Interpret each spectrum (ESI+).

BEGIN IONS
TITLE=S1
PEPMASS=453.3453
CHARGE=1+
453.3443 100 C24H45N4O4+ precursor
436.3377 9
435.3340 44 C24H43N4O3+ loss of H2O
340.2604 3 C18H34N3O3+
339.2759 3 C18H35N4O2+
323.2528 4
322.2494 23 C18H32N3O2+
316.2127 6
228.1594 7
227.1759 6 C12H23N2O2+
226.1920 11 C12H24N3O+
210.1683 3
210.1486 3
209.1651 33 C12H21N2O+
114.0919 44 C6H12NO+
113.1078 11 C6H13N2+
102.1283 20 C6H16N+
102.0920 5 C5H12NO+
100.1126 5 C6H14N+
96.0815 16 C6H10N+
88.1128 2 C5H14N+
69.0707 4 C5H9+
END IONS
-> The ion is C24H45N4O4+. Likely class: Lactams. Elutes at 102 s.

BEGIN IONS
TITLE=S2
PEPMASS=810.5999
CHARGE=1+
686.8836 6
662.6709 5
572.1111 6
556.1075 7
184.0739 21
177.0915 100 C11H13O2+
157.8644 5
155.2023 5
133.0650 50 C9H9O+
120.9802 5
111.0922 6
91.9299 40
77.0395 5 C6H5+
71.0862 6 C5H11+
59.0612 13
END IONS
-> Ion C46H85NO8P+, likely [M+H]+ of C46H84NO8P; structure open. Likely class: Glycerophospholipids. Elutes at 276 s.

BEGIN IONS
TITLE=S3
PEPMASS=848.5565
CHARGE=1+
848.5441 3
185.0765 2
184.0737 100
124.9998 11
104.1077 2
91.9310 5
86.0972 19 C5H12N+
73.0293 2
59.0613 3
END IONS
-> [M+K]+ of PC 38:4, C46H84NO8P. This ion alone may not settle the call. Elutes at 612 s.

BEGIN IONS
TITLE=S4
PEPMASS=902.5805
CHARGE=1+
702.3634 8 C34H57NO12P+
626.5233 30
625.5208 100
339.2896 9 C21H39O3+
267.1240 6 C14H19O5+
184.0737 59
158.0223 5 C2H9NO5P+
121.1016 8 C9H13+
119.0855 7 C9H11+
105.0708 6 C8H9+
104.1071 6
95.0861 31 C7H11+
93.0708 10 C7H9+
91.9308 11
91.0547 12 C7H7+
90.0608 6
86.0969 9
81.0707 10 C6H9+
79.0551 6 C6H7+
69.0708 6 C5H9+
67.0550 9 C5H7+
END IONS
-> Lipid: PI 38:5 (C47H81O13P, [M+NH4]+). Only the total of carbons and double bonds is known. Elutes at 617 s.

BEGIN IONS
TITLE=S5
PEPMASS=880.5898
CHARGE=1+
604.5393 31
603.5359 100 C39H71O4+
185.0777 4
184.0738 48
137.1329 3
133.1015 3
125.0002 6
123.1173 6 C9H15+
109.1018 12 C8H13+
107.0862 3
97.1018 6 C7H13+
95.0862 25 C7H11+
93.0706 7 C7H9+
86.0972 10
85.1019 7 C6H13+
83.0863 7 C6H11+
81.0707 25 C6H9+
79.0550 5 C6H7+
71.0864 13 C5H11+
69.0707 7 C5H9+
67.0605 4
67.0551 21 C5H7+
END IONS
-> Level 3: PI 36:2 | C45H83O13P | [M+NH4]+. Sum composition; the individual chains are not resolved. Elutes at 735 s.

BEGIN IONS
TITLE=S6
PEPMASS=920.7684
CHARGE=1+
623.5043 40 C41H67O4+
621.4905 22 C41H65O4+
601.5192 68 C39H69O4+
599.5049 77 C39H67O4+
145.1015 22 C11H13+
135.1172 22 C10H15+
133.1016 31 C10H13+
131.0859 37 C10H11+
121.1016 35 C9H13+
119.0859 39 C9H11+
117.0702 23 C9H9+
109.1018 43 C8H13+
107.0862 39 C8H11+
105.0704 37 C8H9+
95.0862 93 C7H11+
93.0706 58 C7H9+
91.0550 68 C7H7+
83.0862 27 C6H11+
81.0707 100 C6H9+
79.0550 58 C6H7+
69.0707 39 C5H9+
67.0551 97 C5H7+
END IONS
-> The ion is C59H102NO6+. Likely class: Glycerolipids. Elutes at 949 s.

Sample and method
Acquired on: Q-Exactive
Preparation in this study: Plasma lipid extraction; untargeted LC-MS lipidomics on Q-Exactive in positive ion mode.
Run type: pooled QC
Title: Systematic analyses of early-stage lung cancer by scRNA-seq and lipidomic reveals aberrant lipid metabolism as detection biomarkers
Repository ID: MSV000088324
